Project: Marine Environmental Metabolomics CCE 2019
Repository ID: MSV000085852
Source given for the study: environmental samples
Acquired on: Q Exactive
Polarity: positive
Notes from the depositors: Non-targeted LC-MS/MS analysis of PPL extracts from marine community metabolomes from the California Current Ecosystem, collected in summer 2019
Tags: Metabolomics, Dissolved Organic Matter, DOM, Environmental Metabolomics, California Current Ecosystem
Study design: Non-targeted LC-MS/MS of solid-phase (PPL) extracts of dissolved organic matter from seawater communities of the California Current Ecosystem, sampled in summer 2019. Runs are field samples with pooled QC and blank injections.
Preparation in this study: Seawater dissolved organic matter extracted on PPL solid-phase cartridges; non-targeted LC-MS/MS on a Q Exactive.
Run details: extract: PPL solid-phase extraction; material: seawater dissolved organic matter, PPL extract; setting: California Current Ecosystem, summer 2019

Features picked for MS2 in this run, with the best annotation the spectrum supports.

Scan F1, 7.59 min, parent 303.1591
strong (>30%): 303.1593 [C18H23O4+ (precursor)] 285.1485 [C18H21O3+ (H2O lost)] 247.0965 [C14H15O4+ (C4H8 lost)] 243.1376 187.0754 [C12H11O2+ (C6H12O2 lost)]
medium (5-30%): 267.1381 [C18H19O2+ (2 H2O lost)] 257.1538 [C17H21O2+ (CH2O2 lost)] 225.1272 [C16H17O+ (C2H6O3 lost)] 217.0856 [C13H13O3+ (C5H10O lost)] 205.0861 [C12H13O3+ (C6H10O lost)] 201.1268 201.0906 197.1322 [C15H17+ (C3H6O4 lost)] 183.1166 [C14H15+ (C4H8O4 lost)] 177.0910 [C11H13O2+ (C7H10O2 lost)] 173.0962 [C12H13O+ (C6H10O3 lost)] 171.1168 [C13H15+ (C5H8O4 lost)] 159.0806 [C11H11O+ (C7H12O3 lost)] 157.1012 151.0391 [C8H7O3+ (C10H16O lost)] 137.0600 [C8H9O2+ (C10H14O2 lost)] 119.0859 [C9H11+ (C9H12O4 lost)]
Interpretation: The ion is C18H23O4+.

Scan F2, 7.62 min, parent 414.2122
strong (>30%): 379.1748 329.1748 181.1223 [C11H17O2+] 163.1117 [C11H15O+]
medium (5-30%): 365.1596 [C19H25O7+ (CH7NO lost)] 347.1856 347.1483 333.1701 [C19H25O5+ (CH7NO3 lost)] 319.1540 [C18H23O5+ (C2H9NO3 lost)] 311.1637 301.1800 [C19H25O3+ (CH7NO5 lost)] 301.1434 [C18H21O4+ (C2H11NO4 lost)] 287.1278 [C17H19O4+ (C3H13NO4 lost)] 283.1692 273.1489 [C17H21O3+ (C3H11NO5 lost)] 259.1328 217.1225 [C14H17O2+ (C6H15NO6 lost)] 173.1325 [C13H17+] 157.1012 125.0599 [C7H9O2+] 121.1015 109.0652 [C7H9O+]
Interpretation: Likely formula C20H28O8 ([M+NH4]+, ion C20H32NO8+).

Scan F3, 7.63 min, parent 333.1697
strong (>30%): 333.1698 [C19H25O5+ (precursor)] 315.1956 315.1595 [C19H23O4+ (H2O lost)] 287.1647 [C18H23O3+ (CH2O2 lost)] 273.1493 [C17H21O3+ (C2H4O2 lost)] 269.1538 [C18H21O2+ (CH2O2 + H2O lost)] 255.1377 227.1426 213.1275 [C15H17O+ (C4H8O4 lost)] 173.0963 [C12H13O+ (C7H12O4 lost)] 171.1168 [C13H15+ (C6H10O5 lost)] 157.1013 107.0858 [C8H11+]
medium (5-30%): 199.1117 [C14H15O+ (C5H10O4 lost)] 187.1119 [C13H15O+ (C6H10O4 lost)] 185.1324 [C14H17+ (C5H8O5 lost)] 161.0963 [C11H13O+ (C8H12O4 lost)] 145.1010 143.0854 [C11H11+ (C8H14O5 lost)] 135.0806 [C9H11O+ (C10H14O4 lost)] 133.1013 93.0703 [C7H9+]
Interpretation: The ion is C19H25O5+.

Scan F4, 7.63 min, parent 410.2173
strong (>30%): 393.1911 [C21H29O7+ (NH3 lost)] 393.1521 375.1809 [C21H27O6+ (H2O + NH3 lost)] 361.1656 [C20H25O6+ (CH7NO lost)] 361.1274 357.1696 [C21H25O5+ (2 H2O + NH3 lost)] 347.1856 [C20H27O5+ (CH5NO2 lost)] 347.1484 343.1550 [C20H23O5+ (CH9NO2 lost)] 333.1700 [C19H25O5+ (C2H7NO2 lost)] 329.1753 [C20H25O4+ (CH7NO3 lost)] 315.1596 [C19H23O4+ (C2H9NO3 lost)] 297.1490 [C19H21O3+ (C2H11NO4 lost)] 269.1529
medium (5-30%): 375.1418 315.1231 [C18H19O5+ (C3H13NO2 lost)] 301.1439 [C18H21O4+ (C3H11NO3 lost)] 287.1647 [C18H23O3+ (C3H9NO4 lost)] 287.1285 283.1334 [C18H19O3+ (C3H13NO4 lost)] 145.1013 119.0858 [C9H11+]
Interpretation: Likely formula C21H28O7 ([M+NH4]+, ion C21H32NO7+).

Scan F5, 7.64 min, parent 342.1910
strong (>30%): 325.1649 [C17H25O6+ (NH3 lost)] 307.1541 [C17H23O5+ (H2O + NH3 lost)] 293.1386 [C16H21O5+ (CH7NO lost)] 275.1280 [C16H19O4+ (CH9NO2 lost)] 253.1433 [C14H21O4+ (C3H7NO2 lost)] 247.1330 [C15H19O3+ (C2H9NO3 lost)] 221.1173 [C13H17O3+ (C4H11NO3 lost)] 203.1068 193.1225 [C12H17O2+ (C5H11NO4 lost)] 179.1067 [C11H15O2+ (C6H13NO4 lost)] 175.1119 [C12H15O+ (C5H13NO5 lost)] 161.0961 [C11H13O+ (C6H15NO5 lost)] 151.1119 [C10H15O+ (C7H13NO5 lost)] 133.1014 109.1016 [C8H13+] 105.0703 [C8H9+] 90.0556 [C3H8NO2+]
medium (5-30%): 279.1594 [C16H23O4+ (CH5NO2 lost)] 261.1484 219.1379 [C14H19O2+ (C3H9NO4 lost)] 147.1168 [C11H15+ (C6H13NO6 lost)] 97.0654 [C6H9O+]
Interpretation: The ion is C17H28NO6+.

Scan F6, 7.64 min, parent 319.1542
strong (>30%): 319.1543 [C18H23O5+ (precursor)] 301.1440 [C18H21O4+ (H2O lost)] 273.1492 [C17H21O3+ (CH2O2 lost)] 259.1326
medium (5-30%): 301.1805 273.1852 255.1380 [C17H19O2+ (CH2O2 + H2O lost)] 241.1222 [C16H17O2+ (C2H6O3 lost)] 227.1432 [C16H19O+ (C2H4O4 lost)] 217.1222 [C14H17O2+ (C4H6O3 lost)] 213.1272 [C15H17O+ (C3H6O4 lost)] 199.1120 [C14H15O+ (C4H8O4 lost)] 187.1121 [C13H15O+ (C5H8O4 lost)] 185.1326 [C14H17+ (C4H6O5 lost)] 173.0962 [C12H13O+ (C6H10O4 lost)] 171.1168 [C13H15+ (C5H8O5 lost)] 157.1013 145.1014 135.0807 [C9H11O+ (C9H12O4 lost)] 119.0858 [C9H11+] 107.0859 [C8H11+] 93.0705 [C7H9+]
Interpretation: The ion is C18H23O5+.

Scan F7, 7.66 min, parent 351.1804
strong (>30%): 351.1797 [C19H27O6+ (precursor)] 333.1696 [C19H25O5+ (H2O lost)] 315.1589 291.1595 [C17H23O4+ (C2H4O2 lost)] 287.1645 [C18H23O3+ (CH2O2 + H2O lost)] 273.1490 [C17H21O3+ (C2H6O3 lost)] 255.1382 [C17H19O2+ (C2H8O4 lost)] 245.1534 [C16H21O2+ (C3H6O4 lost)] 231.1378 [C15H19O2+ (C4H8O4 lost)] 231.1016 [C14H15O3+ (C5H12O3 lost)] 217.1224 [C14H17O2+ (C5H10O4 lost)] 213.1274 [C15H17O+ (C4H10O5 lost)] 189.1273 [C13H17O+ (C6H10O5 lost)] 185.1324 [C14H17+ (C5H10O6 lost)] 175.1116 [C12H15O+ (C7H12O5 lost)] 171.1169 [C13H15+ (C6H12O6 lost)] 157.1012 137.0598 [C8H9O2+] 133.1013 119.0858 [C9H11+] 107.0859 [C8H11+] 95.0862 [C7H11+]
Interpretation: Likely formula C19H26O6 ([M+H]+, ion C19H27O6+).

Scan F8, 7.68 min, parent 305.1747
strong (>30%): 305.1754 [C18H25O4+ (precursor)] 287.1644 [C18H23O3+ (H2O lost)] 245.1537 [C16H21O2+ (C2H4O2 lost)]
medium (5-30%): 287.1284 269.1539 [C18H21O2+ (2 H2O lost)] 259.1683 245.1161 241.1585 [C17H21O+ (CH2O2 + H2O lost)] 227.1068 [C15H15O2+ (C3H10O2 lost)] 203.1069 [C13H15O2+ (C5H10O2 lost)] 199.1119 [C14H15O+ (C4H10O3 lost)] 185.0967 [C13H13O+ (C5H12O3 lost)] 171.1168 [C13H15+ (C5H10O4 lost)] 161.0960 [C11H13O+ (C7H12O3 lost)] 159.1168 [C12H15+ (C6H10O4 lost)] 157.1013 145.1012 133.1012 121.1012 119.0860 [C9H11+ (C9H14O4 lost)] 109.0652 [C7H9O+ (C11H16O3 lost)] 107.0859 [C8H11+ (C10H14O4 lost)]
Interpretation: The ion is C18H25O4+.

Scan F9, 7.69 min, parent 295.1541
strong (>30%): 295.1548 [C16H23O5+ (precursor)] 277.1442 [C16H21O4+ (H2O lost)] 263.1277 [C15H19O4+ (CH4O lost)] 235.1324 231.1017 [C14H15O3+ (C2H8O2 lost)] 217.1222 [C14H17O2+ (C2H6O3 lost)] 203.1067 [C13H15O2+ (C3H8O3 lost)] 189.0910 [C12H13O2+ (C4H10O3 lost)] 185.0963 [C13H13O+ (C3H10O4 lost)] 175.1118 [C12H15O+ (C4H8O4 lost)] 161.0961 [C11H13O+ (C5H10O4 lost)] 157.1012 133.1014
medium (5-30%): 245.1176 [C15H17O3+ (CH6O2 lost)] 189.1273 [C13H17O+ (C3H6O4 lost)] 175.0755 [C11H11O2+ (C5H12O3 lost)] 147.1169 [C11H15+ (C5H8O5 lost)] 145.1010 143.0855 [C11H11+ (C5H12O5 lost)] 121.1015 119.0858 [C9H11+ (C7H12O5 lost)] 105.0703 [C8H9+ (C8H14O5 lost)]
Interpretation: The ion is C16H23O5+.

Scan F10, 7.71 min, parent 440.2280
strong (>30%): 423.2079 405.1929 [C22H29O7+ (H2O + NH3 lost)] 404.2819 391.1801 391.1282 387.1800 377.1988 373.1648 [C21H25O6+ (CH9NO2 lost)] 359.1864 [C21H27O5+ (CH7NO3 lost)] 359.1527 345.1702 [C20H25O5+ (C2H9NO3 lost)] 331.1542 [C19H23O5+ (C3H11NO3 lost)] 327.1596 [C20H23O4+ (C2H11NO4 lost)] 313.1435 [C19H21O4+ (C3H13NO4 lost)] 285.1490 267.1386 150.0914 [C9H12NO+] 119.0858 [C9H11+] 109.0652 [C7H9O+] 107.0859 [C8H11+] 95.0860 [C7H11+] 93.0704 [C7H9+]
Interpretation: The ion is C22H34NO8+.

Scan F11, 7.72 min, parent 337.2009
strong (>30%): 337.2009 [C19H29O5+ (precursor)] 235.1329 [C14H19O3+ (C5H10O2 lost)] 151.0754 [C9H11O2+ (C10H18O3 lost)]
medium (5-30%): 319.1905 [C19H27O4+ (H2O lost)] 319.1538 305.1752 [C18H25O4+ (CH4O lost)] 291.1594 [C17H23O4+ (C2H6O lost)] 273.1485 [C17H21O3+ (C2H8O2 lost)] 259.1327 245.1538 [C16H21O2+ (C3H8O3 lost)] 241.1220 231.1379 [C15H19O2+ (C4H10O3 lost)] 217.1225 [C14H17O2+ (C5H12O3 lost)] 213.1275 207.1381 [C13H19O2+ (C6H10O3 lost)] 189.1273 [C13H17O+ (C6H12O4 lost)] 175.1120 [C12H15O+ (C7H14O4 lost)] 171.1168 [C13H15+ (C6H14O5 lost)] 157.1012 123.0808 [C8H11O+] 119.0858 [C9H11+] 97.0289 [C5H5O2+]
Interpretation: The ion is C19H29O5+.

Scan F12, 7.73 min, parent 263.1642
strong (>30%): 263.1645 [C16H23O3+ (precursor)] 245.1540 [C16H21O2+ (H2O lost)] 203.1065 [C13H15O2+ (C3H8O lost)]
medium (5-30%): 245.1177 221.1537 [C14H21O2+ (C2H2O lost)] 217.1227 [C14H17O2+ (C2H6O lost)] 203.1429 [C14H19O+ (C2H4O2 lost)] 189.1275 [C13H17O+ (C3H6O2 lost)] 189.0909 [C12H13O2+ (C4H10O lost)] 175.1118 [C12H15O+ (C4H8O2 lost)] 175.0755 [C11H11O2+ (C5H12O lost)] 171.1167 [C13H15+ (C3H8O3 lost)] 161.0960 [C11H13O+ (C5H10O2 lost)] 157.1014 147.0805 [C10H11O+ (C6H12O2 lost)] 145.1012 137.0961 [C9H13O+ (C7H10O2 lost)] 133.1012 131.0855 [C10H11+ (C6H12O3 lost)] 119.0859 [C9H11+ (C7H12O3 lost)] 107.0858 [C8H11+ (C8H12O3 lost)] 105.0703 [C8H9+ (C8H14O3 lost)]
Interpretation: The ion is C16H23O3+.

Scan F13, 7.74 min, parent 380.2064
strong (>30%): 363.1806 [C20H27O6+ (NH3 lost)] 345.1696 [C20H25O5+ (H2O + NH3 lost)] 327.1594 [C20H23O4+ (2 H2O + NH3 lost)] 317.1751 [C19H25O4+ (CH5NO2 lost)] 299.1640
medium (5-30%): 363.1425 331.1542 [C19H23O5+ (CH7NO lost)] 317.1385 [C18H21O5+ (C2H9NO lost)] 313.1439 [C19H21O4+ (CH9NO2 lost)] 303.1593 [C18H23O4+ (C2H7NO2 lost)] 285.1486 [C18H21O3+ (C2H9NO3 lost)] 271.1696 [C18H23O2+ (C2H7NO4 lost)] 267.1384 [C18H19O2+ (C2H11NO4 lost)] 257.1541 [C17H21O2+ (C3H9NO4 lost)] 243.1380 [C16H19O2+ (C4H11NO4 lost)] 239.1434 [C17H19O+ (C3H11NO5 lost)] 183.1165 [C14H15+ (C6H15NO6 lost)] 173.0959 [C12H13O+] 171.1169 [C13H15+] 145.1012 119.0856 [C9H11+] 107.0859 [C8H11+]
Interpretation: Likely formula C20H26O6 ([M+NH4]+, ion C20H30NO6+).

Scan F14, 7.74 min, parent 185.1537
strong (>30%): 185.1539 [C11H21O2+ (precursor)] 167.1431 [C11H19O+ (H2O lost)] 149.1326 [C11H17+ (2 H2O lost)] 109.1016 [C8H13+ (C3H8O2 lost)] 107.0860 [C8H11+ (C3H10O2 lost)] 95.0861 [C7H11+ (C4H10O2 lost)] 93.0704 [C7H9+ (C4H12O2 lost)] 85.0654 [C5H9O+ (C6H12O lost)] 81.0705 [C6H9+ (C5H12O2 lost)]
medium (5-30%): 157.1014 125.0962 [C8H13O+ (C3H8O lost)] 123.1171 [C9H15+ (C2H6O2 lost)] 121.1015 111.0808 [C7H11O+ (C4H10O lost)] 99.0810 [C6H11O+ (C5H10O lost)] 97.1017 [C7H13+ (C4H8O2 lost)] 97.0654 [C6H9O+ (C5H12O lost)] 84.9604 83.0862 [C6H11+ (C5H10O2 lost)] 79.0549 [C6H7+ (C5H14O2 lost)] 75.0448 [C3H7O2+ (C8H14 lost)]
weak (<5%): 125.0595
Interpretation: Likely formula C11H20O2 ([M+H]+, ion C11H21O2+).

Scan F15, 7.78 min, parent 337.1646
strong (>30%): 235.1329 [C14H19O3+ (C4H6O3 lost)] 151.0754 [C9H11O2+ (C9H14O4 lost)]
medium (5-30%): 337.1648 [C18H25O6+ (precursor)] 319.1903 319.1537 305.1748 259.1332 [C16H19O3+ (C2H6O3 lost)] 231.1374 217.1222 [C14H17O2+ (C4H8O4 lost)] 213.1274 [C15H17O+ (C3H8O5 lost)] 207.1380 [C13H19O2+ (C5H6O4 lost)] 189.1274 [C13H17O+ (C5H8O5 lost)] 175.1118 [C12H15O+ (C6H10O5 lost)] 173.1322 [C13H17+ (C5H8O6 lost)] 171.1168 [C13H15+ (C5H10O6 lost)] 161.0962 [C11H13O+ (C7H12O5 lost)] 157.1011 133.1012 123.0805 [C8H11O+] 119.0857 [C9H11+] 97.0289 [C5H5O2+]
weak (<5%): 273.1486 [C17H21O3+ (CH2O2 + H2O lost)]
Interpretation: The ion is C18H25O6+.

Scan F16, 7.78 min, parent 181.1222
strong (>30%): 181.1223 [C11H17O2+ (precursor)]
medium (5-30%): 163.1117 [C11H15O+ (H2O lost)] 145.1012 135.1169 [C10H15+ (CH2O2 lost)] 121.1014 107.0859 [C8H11+ (C3H6O2 lost)] 95.0860 [C7H11+ (C4H6O2 lost)]
weak (<5%): 153.1274 [C10H17O+ (CO lost)] 139.0754 [C8H11O2+ (C3H6 lost)] 137.1324 [C10H17+ (CO2 lost)] 135.0814 125.0598 [C7H9O2+ (C4H8 lost)] 123.0806 [C8H11O+ (C3H6O lost)] 121.0650 [C8H9O+ (C3H8O lost)] 119.0858 [C9H11+ (C2H6O2 lost)] 109.1014 [C8H13+ (C3H4O2 lost)] 105.0701 [C8H9+ (C3H8O2 lost)] 97.0652 [C6H9O+ (C5H8O lost)] 93.0704 [C7H9+ (C4H8O2 lost)] 91.0546 [C7H7+ (C4H10O2 lost)] 81.0705 [C6H9+ (C5H8O2 lost)] 79.0548 [C6H7+ (C5H10O2 lost)]
Interpretation: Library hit: Dihydroactinidiolide; C11H16O2; [M+H]+; O1C(=O)C=C2C(C)(C)CCCC12C.

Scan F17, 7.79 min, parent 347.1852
strong (>30%): 347.1852 [C20H27O5+ (precursor)] 329.1747 [C20H25O4+ (H2O lost)] 301.1796
medium (5-30%): 329.1377 315.1590 [C19H23O4+ (CH4O lost)] 311.1638 287.1642 [C18H23O3+ (C2H4O2 lost)] 287.1283 [C17H19O4+ (C3H8O lost)] 283.1690 269.1535 [C18H21O2+ (C2H6O3 lost)] 255.1379 [C17H19O2+ (C3H8O3 lost)] 241.1220 227.1065 [C15H15O2+ (C5H12O3 lost)] 213.1274 [C15H17O+ (C5H10O4 lost)] 173.0961 [C12H13O+ (C8H14O4 lost)] 171.1166 [C13H15+ (C7H12O5 lost)] 157.1013 135.0803 [C9H11O+] 133.1009 119.0857 [C9H11+] 107.0859 [C8H11+] 93.0704 [C7H9+]
Interpretation: The ion is C20H27O5+.
Candidates, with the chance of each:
  Amarolide, CC1CC(O)C(=O)C2(C)C1CC1OC(=O)CC3C(C)C(=O)C(O)C2C13C as [M+H-H2O]+ 11%
  CC1=CC(=O)CC2(C)C1CC1OC(=O)CC3(O)C4(C)OC4CC2C13C as [M+H]+ 3%
  not listed 86%

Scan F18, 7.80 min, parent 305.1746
strong (>30%): 305.1751 [C18H25O4+ (precursor)] 287.1645 [C18H23O3+ (H2O lost)] 259.1695 [C17H23O2+ (CH2O2 lost)]
medium (5-30%): 245.1539 [C16H21O2+ (C2H4O2 lost)] 245.1175 [C15H17O3+ (C3H8O lost)] 231.1017 [C14H15O3+ (C4H10O lost)] 227.1427 227.1069 [C15H15O2+ (C3H10O2 lost)] 217.1586 [C15H21O+ (C3H4O3 lost)] 203.1067 [C13H15O2+ (C5H10O2 lost)] 199.1116 [C14H15O+ (C4H10O3 lost)] 185.1323 [C14H17+ (C4H8O4 lost)] 185.0961 [C13H13O+ (C5H12O3 lost)] 171.1171 [C13H15+ (C5H10O4 lost)] 161.0959 [C11H13O+ (C7H12O3 lost)] 157.1013 151.0754 [C9H11O2+ (C9H14O2 lost)] 147.0805 [C10H11O+ (C8H14O3 lost)] 145.1013 133.1013 119.0857 [C9H11+ (C9H14O4 lost)] 107.0857 [C8H11+ (C10H14O4 lost)]
Interpretation: The ion is C18H25O4+.

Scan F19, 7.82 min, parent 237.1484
strong (>30%): 219.1379 [C14H19O2+ (H2O lost)] 173.1325 [C13H17+ (CH2O2 + H2O lost)]
medium (5-30%): 237.1480 [C14H21O3+ (precursor)] 191.1430 [C13H19O+ (CH2O2 lost)] 145.1012 131.0857 [C10H11+ (C4H10O3 lost)]
weak (<5%): 201.1271 177.1273 177.0910 [C11H13O2+ (C3H8O lost)] 163.1117 163.0755 159.1169 159.0806 149.0962 147.1168 135.0805 133.1012 119.0858 [C9H11+ (C5H10O3 lost)] 107.0860 105.0703
Interpretation: Likely formula C14H20O3 ([M+H]+, ion C14H21O3+).

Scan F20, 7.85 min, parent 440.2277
strong (>30%): 423.2080 405.1911 [C22H29O7+ (H2O + NH3 lost)] 391.1798 391.1366 387.1785 377.1988 373.1663 [C21H25O6+ (CH9NO2 lost)] 363.1426 359.1850 355.1534 345.1699 [C20H25O5+ (C2H9NO3 lost)] 331.1539 327.1590 [C20H23O4+ (C2H11NO4 lost)] 313.1429 299.1641 [C19H23O3+ (C3H11NO5 lost)] 285.1483 145.1009 121.1016 119.0858 [C9H11+] 109.0652 [C7H9O+] 107.0859 [C8H11+] 105.0702 [C8H9+]
Interpretation: Likely formula C22H30O8 ([M+NH4]+, ion C22H34NO8+).

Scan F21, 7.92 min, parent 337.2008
strong (>30%): 337.2009 [C19H29O5+ (precursor)] 235.1329 [C14H19O3+ (C5H10O2 lost)] 151.0754 [C9H11O2+ (C10H18O3 lost)]
medium (5-30%): 319.1902 319.1541 305.1748 [C18H25O4+ (CH4O lost)] 259.1325 231.1375 217.1224 [C14H17O2+ (C5H12O3 lost)] 213.1274 207.1381 [C13H19O2+ (C6H10O3 lost)] 189.1274 [C13H17O+ (C6H12O4 lost)] 175.1118 [C12H15O+ (C7H14O4 lost)] 171.1169 [C13H15+ (C6H14O5 lost)] 161.0961 [C11H13O+ (C8H16O4 lost)] 145.1012 133.1012 123.0806 [C8H11O+] 119.0857 [C9H11+] 97.0289 [C5H5O2+]
weak (<5%): 273.1485 [C17H21O3+ (C2H8O2 lost)] 179.0706 [C10H11O3+ (C9H18O2 lost)]
Interpretation: The ion is C19H29O5+.

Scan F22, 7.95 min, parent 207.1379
strong (>30%): 207.1380 [C13H19O2+ (precursor)] 123.1170 [C9H15+ (C4H4O2 lost)] 85.0290 [C4H5O2+ (C9H14 lost)]
weak (<5%): 189.1274 165.1276 161.1326 161.0962 151.0755 149.0962 147.1169 [C11H15+ (C2H4O2 lost)] 147.0806 [C10H11O+ (C3H8O lost)] 133.1014 119.0858 [C9H11+ (C4H8O2 lost)] 105.0702 81.0705 [C6H9+ (C7H10O2 lost)]
Interpretation: The ion is C13H19O2+.

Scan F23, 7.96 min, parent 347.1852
strong (>30%): 347.1856 [C20H27O5+ (precursor)] 329.1752 [C20H25O4+ (H2O lost)] 301.1805 [C19H25O3+ (CH2O2 lost)]
medium (5-30%): 329.1383 311.1649 [C20H23O3+ (2 H2O lost)] 287.1648 [C18H23O3+ (C2H4O2 lost)] 283.1700 [C19H23O2+ (CH2O2 + H2O lost)] 269.1540 [C18H21O2+ (C2H6O3 lost)] 255.1388 [C17H19O2+ (C3H8O3 lost)] 241.1223 [C16H17O2+ (C4H10O3 lost)] 213.1281 [C15H17O+ (C5H10O4 lost)] 199.1120 [C14H15O+ (C6H12O4 lost)] 171.1169 [C13H15+ (C7H12O5 lost)] 159.1168 [C12H15+ (C8H12O5 lost)] 157.1014 145.1012 133.1013 121.1014 119.0857 [C9H11+] 109.1015 [C8H13+] 107.0858 [C8H11+] 97.0653 [C6H9O+]
Interpretation: The ion is C20H27O5+.

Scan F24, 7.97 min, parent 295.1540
strong (>30%): 295.1550 [C16H23O5+ (precursor)] 277.1442 [C16H21O4+ (H2O lost)] 263.1284 [C15H19O4+ (CH4O lost)] 245.1172 [C15H17O3+ (CH6O2 lost)] 235.1328 [C14H19O3+ (C2H4O2 lost)] 235.0963 [C13H15O4+ (C3H8O lost)] 231.1019 [C14H15O3+ (C2H8O2 lost)] 221.1165 217.1223 [C14H17O2+ (C2H6O3 lost)] 203.1067 [C13H15O2+ (C3H8O3 lost)] 197.0809 [C10H13O4+ (C6H10O lost)] 189.1273 [C13H17O+ (C3H6O4 lost)] 189.0910 [C12H13O2+ (C4H10O3 lost)] 185.0961 [C13H13O+ (C3H10O4 lost)] 175.1118 [C12H15O+ (C4H8O4 lost)] 175.0753 [C11H11O2+ (C5H12O3 lost)] 161.0962 [C11H13O+ (C5H10O4 lost)] 157.1012 143.0858 [C11H11+ (C5H12O5 lost)] 133.1012 119.0857 [C9H11+ (C7H12O5 lost)] 85.0655 [C5H9O+]
Interpretation: Likely formula C16H22O5 ([M+H]+, ion C16H23O5+).
Candidates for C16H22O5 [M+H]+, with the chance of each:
  COC1=C(OC)C(=O)C(CC=C(C)CCCO)=C(C)C1=O 25%
  not listed 75%

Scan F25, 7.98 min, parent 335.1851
strong (>30%): 335.1852 [C19H27O5+ (precursor)] 317.1747 [C19H25O4+ (H2O lost)] 233.1171 [C14H17O3+ (C5H10O2 lost)] 97.0289 [C5H5O2+]
medium (5-30%): 303.1595 [C18H23O4+ (CH4O lost)] 299.1643 [C19H23O3+ (2 H2O lost)] 271.1693 [C18H23O2+ (CH2O2 + H2O lost)] 261.1468 257.1537 [C17H21O2+ (C2H6O3 lost)] 257.1175 [C16H17O3+ (C3H10O2 lost)] 243.1374 229.1227 [C15H17O2+ (C4H10O3 lost)] 219.1016 [C13H15O3+ (C6H12O2 lost)] 215.1071 [C14H15O2+ (C5H12O3 lost)] 205.1226 [C13H17O2+ (C6H10O3 lost)] 187.1121 [C13H15O+ (C6H12O4 lost)] 171.1167 [C13H15+ (C6H12O5 lost)] 159.1166 [C12H15+ (C7H12O5 lost)] 149.0600 [C9H9O2+ (C10H18O3 lost)] 145.1013 133.1011 119.0857 [C9H11+]
Interpretation: The ion is C19H27O5+.
